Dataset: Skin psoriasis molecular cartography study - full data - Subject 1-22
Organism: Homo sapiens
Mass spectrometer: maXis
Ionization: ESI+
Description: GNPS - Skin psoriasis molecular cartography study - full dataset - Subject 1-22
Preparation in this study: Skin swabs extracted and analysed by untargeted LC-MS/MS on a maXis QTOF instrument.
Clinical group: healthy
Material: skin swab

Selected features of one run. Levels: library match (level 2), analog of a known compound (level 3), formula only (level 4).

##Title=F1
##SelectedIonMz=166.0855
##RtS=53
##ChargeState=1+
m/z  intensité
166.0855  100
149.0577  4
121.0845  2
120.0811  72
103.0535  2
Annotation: Best structure, with high confidence: Phenylalanine, NC(Cc1ccccc1)C(=O)O (C9H11NO2, [M+H]+).
Chance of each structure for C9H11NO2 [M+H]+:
- Phenylalanine, NC(Cc1ccccc1)C(=O)O, p=93%
- other, p=7%
Annotated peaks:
- 120.0811 C8H10N+ phenylalanine immonium
- 166.0855 C9H12NO2+ (precursor)

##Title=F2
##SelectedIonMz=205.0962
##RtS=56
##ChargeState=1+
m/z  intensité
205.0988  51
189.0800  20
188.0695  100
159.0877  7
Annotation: Ion C11H13N2O2+, likely [M+H]+ of C11H12N2O2; structure open.
Annotated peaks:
- 188.0695 C11H10NO2+ loss of NH3
- 205.0988 C11H13N2O2+ (precursor)

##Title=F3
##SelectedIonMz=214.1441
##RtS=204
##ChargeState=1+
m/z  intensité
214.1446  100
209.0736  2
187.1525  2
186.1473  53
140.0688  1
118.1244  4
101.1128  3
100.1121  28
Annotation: Composition C11H20NO3+; not identified further.
Annotated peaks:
- 100.1121 C6H14N+ loss of C5H6O3
- 186.1473 C10H20NO2+ loss of CO
- 214.1446 C11H20NO3+ (precursor)

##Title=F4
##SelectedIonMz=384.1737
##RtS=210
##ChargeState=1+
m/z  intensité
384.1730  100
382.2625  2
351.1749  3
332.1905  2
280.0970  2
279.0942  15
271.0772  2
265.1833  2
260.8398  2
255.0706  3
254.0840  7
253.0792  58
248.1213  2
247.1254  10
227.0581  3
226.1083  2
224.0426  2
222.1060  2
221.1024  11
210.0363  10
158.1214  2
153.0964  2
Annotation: C21H25N3O2S, [M+H]+: Quetiapine or an isomer (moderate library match). OCCOCCN1CCN(C2=Nc3ccccc3Sc3ccccc32)CC1.
Annotated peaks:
- 210.0363 C13H8NS+ loss of C8H18N2O2
- 247.1254 C14H19N2S+ loss of C7H7NO2
- 248.1213 C13H18N3S+ loss of C8H8O2
- 253.0792 C15H13N2S+ loss of C6H13NO2
- 279.0942 C17H15N2S+ loss of C4H11NO2
- 384.1730 C21H26N3O2S+ (precursor)

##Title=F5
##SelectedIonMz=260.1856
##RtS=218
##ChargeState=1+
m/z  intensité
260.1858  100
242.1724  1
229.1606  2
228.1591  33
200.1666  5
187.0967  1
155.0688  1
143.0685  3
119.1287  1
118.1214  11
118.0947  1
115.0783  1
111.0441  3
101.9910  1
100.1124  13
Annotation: Composition C13H26NO4+; not identified further. Class: Fatty Acyls.
Annotated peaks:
- 100.1124 C6H14N+ loss of C7H12O4
- 111.0441 C6H7O2+ loss of C7H19NO2
- 118.1214 C6H16NO+ loss of C7H10O3
- 228.1591 C12H22NO3+ loss of CH4O
- 260.1858 C13H26NO4+ (precursor)

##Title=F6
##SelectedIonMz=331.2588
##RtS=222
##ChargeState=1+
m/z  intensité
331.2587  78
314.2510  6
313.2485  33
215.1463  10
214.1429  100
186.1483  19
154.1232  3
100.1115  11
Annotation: Ion C17H35N2O4+, likely [M+H]+ of C17H34N2O4; structure open.
Annotated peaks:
- 100.1115 C6H14N+
- 186.1483 C10H20NO2+ loss of C7H15NO2
- 214.1429 C11H20NO3+ loss of C6H15NO
- 313.2485 C17H33N2O3+ loss of H2O
- 331.2587 C17H35N2O4+ (precursor)

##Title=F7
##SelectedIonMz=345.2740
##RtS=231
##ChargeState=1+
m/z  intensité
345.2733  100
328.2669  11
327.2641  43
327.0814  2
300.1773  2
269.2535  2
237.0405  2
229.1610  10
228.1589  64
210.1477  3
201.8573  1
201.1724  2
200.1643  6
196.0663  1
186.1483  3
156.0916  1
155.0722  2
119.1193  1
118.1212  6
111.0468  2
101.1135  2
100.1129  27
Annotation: Ion C18H37N2O4+, likely [M+H]+ of C18H36N2O4; structure open. Class: Fatty Acyls.
Chance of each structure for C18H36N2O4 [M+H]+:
- CCCCN(CCO)C(=O)CCCCC(=O)N(CCO)CCCC (in silico), p=10%
- bis[2-(diethylamino)ethyl] hexanedioate, CCN(CC)CCOC(=O)CCCCC(=O)OCCN(CC)CC, p=4%
- other, p=86%
Annotated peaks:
- 100.1129 C6H14N+
- 186.1483 C10H20NO2+ loss of C8H17NO2
- 200.1643 C11H22NO2+ loss of C7H15NO2
- 228.1589 C12H22NO3+ loss of C6H15NO
- 327.2641 C18H35N2O3+ loss of H2O
- 345.2733 C18H37N2O4+ (precursor)

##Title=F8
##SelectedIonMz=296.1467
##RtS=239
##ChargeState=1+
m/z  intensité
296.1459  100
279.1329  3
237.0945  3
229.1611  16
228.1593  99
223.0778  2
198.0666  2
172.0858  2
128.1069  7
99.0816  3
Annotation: Ion C13H23NNaO5+, likely [M+Na]+ of C13H23NO5; structure open. Another ion of the same compound would help confirm this.
Annotated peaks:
- 128.1069 C7H14NO+ loss of C6H9NaO4
- 228.1593 C12H22NO3+ loss of CHNaO2
- 296.1459 C13H23NNaO5+ (precursor)

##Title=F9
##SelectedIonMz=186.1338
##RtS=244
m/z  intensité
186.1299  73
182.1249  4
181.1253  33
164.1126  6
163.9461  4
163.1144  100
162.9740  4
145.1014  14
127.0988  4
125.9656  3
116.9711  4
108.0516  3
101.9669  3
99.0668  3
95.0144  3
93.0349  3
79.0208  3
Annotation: Unassigned.

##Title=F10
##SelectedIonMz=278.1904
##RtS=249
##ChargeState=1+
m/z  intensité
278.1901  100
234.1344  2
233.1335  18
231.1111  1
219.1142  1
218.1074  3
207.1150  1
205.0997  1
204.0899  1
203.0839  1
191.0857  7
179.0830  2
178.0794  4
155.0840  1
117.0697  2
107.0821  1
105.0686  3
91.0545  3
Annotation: Composition C20H24N+; not identified further. Class: Dibenzocycloheptenes.
Annotated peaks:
- 91.0545 C7H7+ loss of C13H17N
- 105.0686 C8H9+ loss of C12H15N
- 117.0697 C9H9+ loss of C11H15N
- 191.0857 C15H11+ loss of C5H13N
- 205.0997 C16H13+ loss of C4H11N
- 218.1074 C17H14+•
- 233.1335 C18H17+ loss of C2H7N
- 278.1901 C20H24N+ (precursor)

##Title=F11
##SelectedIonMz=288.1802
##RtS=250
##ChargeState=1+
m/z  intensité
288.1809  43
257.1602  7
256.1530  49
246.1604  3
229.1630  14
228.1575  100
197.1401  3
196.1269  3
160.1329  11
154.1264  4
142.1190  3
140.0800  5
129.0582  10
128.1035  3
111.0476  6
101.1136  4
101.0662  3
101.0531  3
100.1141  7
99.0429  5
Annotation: Ion C14H26NO5+, likely [M+H]+ of C14H25NO5; structure open. Class: Fatty Acyls.
Annotated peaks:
- 99.0429 C5H7O2+ loss of C9H19NO3
- 160.1329 C8H18NO2+ loss of C6H8O3
- 228.1575 C12H22NO3+ loss of C2H4O2
- 256.1530 C13H22NO4+ loss of CH4O
- 288.1809 C14H26NO5+ (precursor)

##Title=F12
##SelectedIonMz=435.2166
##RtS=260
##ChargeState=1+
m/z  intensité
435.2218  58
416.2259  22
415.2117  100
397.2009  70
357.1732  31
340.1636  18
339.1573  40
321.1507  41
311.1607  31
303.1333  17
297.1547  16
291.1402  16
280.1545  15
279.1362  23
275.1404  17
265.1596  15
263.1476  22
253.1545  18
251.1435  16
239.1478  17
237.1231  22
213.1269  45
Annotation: Tentative: Triamcinolone acetonide (C24H31FO6, [M+H]+), CC1(C)OC2CC3C4CCC5=CC(=O)C=CC5(C)C4(F)C(O)CC3(C)C2(C(=O)CO)O1, or a close isomer. Ambiguous: CC1(C)OC2CC3C4CC=C5CC(=O)C=CC5(C)C4(F)C(O)CC3(C)C2(C(=O)CO)O1 fits too.
Annotated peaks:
- 263.1476 C12H23O6+ loss of C12H9F
- 357.1732 C18H26FO6+ loss of C6H6
- 415.2117 C24H31O6+ loss of HF
- 435.2218 C24H32FO6+ (precursor)

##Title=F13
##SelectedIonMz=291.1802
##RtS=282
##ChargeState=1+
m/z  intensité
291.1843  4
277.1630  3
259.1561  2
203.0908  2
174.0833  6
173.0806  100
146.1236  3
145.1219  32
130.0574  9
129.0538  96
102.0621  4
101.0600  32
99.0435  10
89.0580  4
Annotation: Ion C14H27O6+, likely [M+H]+ of C14H26O6; structure open.
Annotated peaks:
- 99.0435 C5H7O2+ loss of C9H20O4
- 101.0600 C5H9O2+ loss of C9H18O4
- 129.0538 C6H9O3+ loss of C8H18O3
- 145.1219 C8H17O2+ loss of C6H10O4
- 173.0806 C8H13O4+ loss of C6H14O2

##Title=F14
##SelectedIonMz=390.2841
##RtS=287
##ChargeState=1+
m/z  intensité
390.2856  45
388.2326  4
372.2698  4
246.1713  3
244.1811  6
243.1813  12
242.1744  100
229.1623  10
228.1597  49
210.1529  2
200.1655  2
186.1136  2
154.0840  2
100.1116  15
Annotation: Best formula C20H39NO6 as [M+H]+; not identified further.
Annotated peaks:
- 100.1116 C6H14N+
- 228.1597 C12H22NO3+ loss of C8H18O3
- 242.1744 C13H24NO3+ loss of C7H16O3
- 390.2856 C20H40NO6+ (precursor)

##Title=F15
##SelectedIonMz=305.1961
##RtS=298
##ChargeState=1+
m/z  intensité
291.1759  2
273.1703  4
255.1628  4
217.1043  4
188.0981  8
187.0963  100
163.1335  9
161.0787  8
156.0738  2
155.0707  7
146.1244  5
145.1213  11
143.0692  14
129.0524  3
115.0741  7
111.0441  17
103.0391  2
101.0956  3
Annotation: Ion C15H29O6+, likely [M+H]+ of C15H28O6; structure open. Class: Fatty Acyls.
Annotated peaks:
- 111.0441 C6H7O2+ loss of C9H22O4
- 115.0741 C6H11O2+ loss of C9H18O4
- 143.0692 C7H11O3+ loss of C8H18O3
- 145.1213 C8H17O2+ loss of C7H12O4
- 155.0707 C8H11O3+ loss of C7H18O3
- 163.1335 C8H19O3+ loss of C7H10O3
- 187.0963 C9H15O4+ loss of C6H14O2
- 273.1703 C14H25O5+ loss of CH4O

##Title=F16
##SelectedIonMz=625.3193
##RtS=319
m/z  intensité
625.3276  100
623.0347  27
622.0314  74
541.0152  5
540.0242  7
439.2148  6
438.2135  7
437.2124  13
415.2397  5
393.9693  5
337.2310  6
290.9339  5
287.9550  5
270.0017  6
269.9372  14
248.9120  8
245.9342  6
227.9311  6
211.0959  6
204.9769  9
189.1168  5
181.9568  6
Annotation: No annotation.

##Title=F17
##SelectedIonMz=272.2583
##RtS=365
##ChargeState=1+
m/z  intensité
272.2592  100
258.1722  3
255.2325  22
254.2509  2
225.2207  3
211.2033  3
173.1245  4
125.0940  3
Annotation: Composition C16H34NO2+; not identified further.
Annotated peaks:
- 225.2207 C15H29O+ loss of CH5NO
- 255.2325 C16H31O2+ loss of NH3
- 272.2592 C16H34NO2+ (precursor)

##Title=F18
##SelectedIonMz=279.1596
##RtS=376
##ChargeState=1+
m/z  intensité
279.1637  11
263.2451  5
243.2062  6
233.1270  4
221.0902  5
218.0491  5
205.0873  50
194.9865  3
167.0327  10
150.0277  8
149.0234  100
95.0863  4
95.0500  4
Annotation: Ion C16H23O4+, likely [M+H]+ of C16H22O4; structure open. Class: Benzene and substituted derivatives.
Annotated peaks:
- 95.0500 C6H7O+ loss of C10H16O3
- 149.0234 C8H5O3+ loss of C8H18O
- 167.0327 C8H7O4+ loss of C8H16
- 205.0873 C12H13O3+ loss of C4H10O

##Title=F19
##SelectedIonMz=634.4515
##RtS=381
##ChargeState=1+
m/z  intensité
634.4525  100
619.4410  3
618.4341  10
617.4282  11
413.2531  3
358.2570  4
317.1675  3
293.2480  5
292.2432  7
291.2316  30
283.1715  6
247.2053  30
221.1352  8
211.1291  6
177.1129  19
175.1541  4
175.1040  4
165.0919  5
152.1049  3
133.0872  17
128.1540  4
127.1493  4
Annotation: Composition C33H64NO10+; not identified further. Class: Phenol ethers.
Annotated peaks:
- 165.0919 C10H13O2+
- 177.1129 C8H17O4+
- 247.2053 C17H27O+
- 291.2316 C19H31O2+
- 293.2480 C19H33O2+
- 358.2570 C19H36NO5+
- 617.4282 C33H61O10+ loss of NH3
- 634.4525 C33H64NO10+ (precursor)

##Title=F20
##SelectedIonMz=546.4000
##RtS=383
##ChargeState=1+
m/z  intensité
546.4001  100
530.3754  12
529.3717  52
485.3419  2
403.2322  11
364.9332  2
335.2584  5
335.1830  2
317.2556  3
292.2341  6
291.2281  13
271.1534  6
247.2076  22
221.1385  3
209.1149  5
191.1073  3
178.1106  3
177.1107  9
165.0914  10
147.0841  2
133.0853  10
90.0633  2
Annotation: Ion C29H56NO8+, likely [M+NH4]+ of C29H52O8; structure open.
Chance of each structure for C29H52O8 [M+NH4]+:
- CCCCCCC(C)(C)c1ccc(OCCOCCOCCOCCOCCOCCOCCO)cc1, p=31%
- CCCCCCCCCc1ccc(OCCOCCOCCOCCOCCOCCOCCO)cc1, p=15%
- CCC(C)CCC(CC)c1ccc(OCCOCCOCCOCCOCCOCCOCCO)cc1, p=5%
- CC(C)CCCCCCc1ccc(OCCOCCOCCOCCOCCOCCOCCO)cc1, p=4%
- other, p=45%
Annotated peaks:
- 165.0914 C10H13O2+
- 191.1073 C12H15O2+
- 271.1534 C14H23O5+
- 403.2322 C20H35O8+ loss of C9H21N
- 529.3717 C29H53O8+ loss of NH3
- 546.4001 C29H56NO8+ (precursor)

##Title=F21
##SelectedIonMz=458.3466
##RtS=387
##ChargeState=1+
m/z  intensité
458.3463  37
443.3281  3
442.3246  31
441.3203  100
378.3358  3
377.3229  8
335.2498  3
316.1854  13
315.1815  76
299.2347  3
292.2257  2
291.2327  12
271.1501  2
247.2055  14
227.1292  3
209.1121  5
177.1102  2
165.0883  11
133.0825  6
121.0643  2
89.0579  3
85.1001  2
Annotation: Ion C25H48NO6+, likely [M+NH4]+ of C25H44O6; structure open. Class: Benzene and substituted derivatives.
Chance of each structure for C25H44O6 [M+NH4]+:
- CCCCCCC(C)(C)c1ccc(OCCOCCOCCOCCOCCO)cc1, p=50%
- CCCCCCCCCc1ccc(OCCOCCOCCOCCOCCO)cc1, p=6%
- CCC(C)CCC(CC)c1ccc(OCCOCCOCCOCCOCCO)cc1, p=4%
- CCCCCC(C)(CC)c1ccc(OCCOCCOCCOCCOCCO)cc1, p=4%
- other, p=36%
Annotated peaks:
- 247.2055 C17H27O+
- 315.1815 C16H27O6+ loss of C9H21N
- 377.3229 C21H45O5+ loss of C4H3NO
- 441.3203 C25H45O6+ loss of NH3
- 458.3463 C25H48NO6+ (precursor)

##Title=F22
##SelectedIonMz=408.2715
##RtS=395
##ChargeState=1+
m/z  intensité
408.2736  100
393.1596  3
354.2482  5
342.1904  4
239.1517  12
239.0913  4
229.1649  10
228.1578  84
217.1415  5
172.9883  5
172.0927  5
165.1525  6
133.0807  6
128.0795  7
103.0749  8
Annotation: Ion C21H39NNaO5+, likely [M+Na]+ of C21H39NO5; structure open. Another ion of the same compound would help confirm this.
Annotated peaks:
- 103.0749 C5H11O2+
- 239.1517 C13H21NO3+•
- 408.2736 C21H39NNaO5+ (precursor)

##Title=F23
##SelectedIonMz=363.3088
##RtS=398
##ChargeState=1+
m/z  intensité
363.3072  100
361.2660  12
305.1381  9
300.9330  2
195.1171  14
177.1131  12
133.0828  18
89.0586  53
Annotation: Ion C20H43O5+, likely [M+H]+ of C20H42O5; structure open. Class: Organooxygen compounds.
Chance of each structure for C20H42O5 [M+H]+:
- 3,6,9,12-Tetraoxatetracosan-1-ol, CCCCCCCCCCCCOCCOCCOCCOCCO, p=30%
- 2-[2-[2-(2-dodecan-2-yloxyethoxy)ethoxy]ethoxy]ethanol, CCCCCCCCCCC(C)OCCOCCOCCOCCO, p=8%
- other, p=62%

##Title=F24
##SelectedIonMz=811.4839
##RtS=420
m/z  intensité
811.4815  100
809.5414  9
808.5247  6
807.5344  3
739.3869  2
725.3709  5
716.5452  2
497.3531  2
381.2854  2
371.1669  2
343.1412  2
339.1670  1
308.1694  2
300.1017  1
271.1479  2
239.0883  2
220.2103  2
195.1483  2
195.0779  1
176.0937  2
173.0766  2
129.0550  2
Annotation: Unknown.

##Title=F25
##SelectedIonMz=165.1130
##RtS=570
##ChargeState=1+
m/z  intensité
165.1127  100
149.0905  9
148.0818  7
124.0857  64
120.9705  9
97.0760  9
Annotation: Composition C8H13N4+; not identified further.
Annotated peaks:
- 97.0760 C5H9N2+ loss of C3H4N2
- 124.0857 C6H10N3+ loss of C2H3N
- 165.1127 C8H13N4+ (precursor)
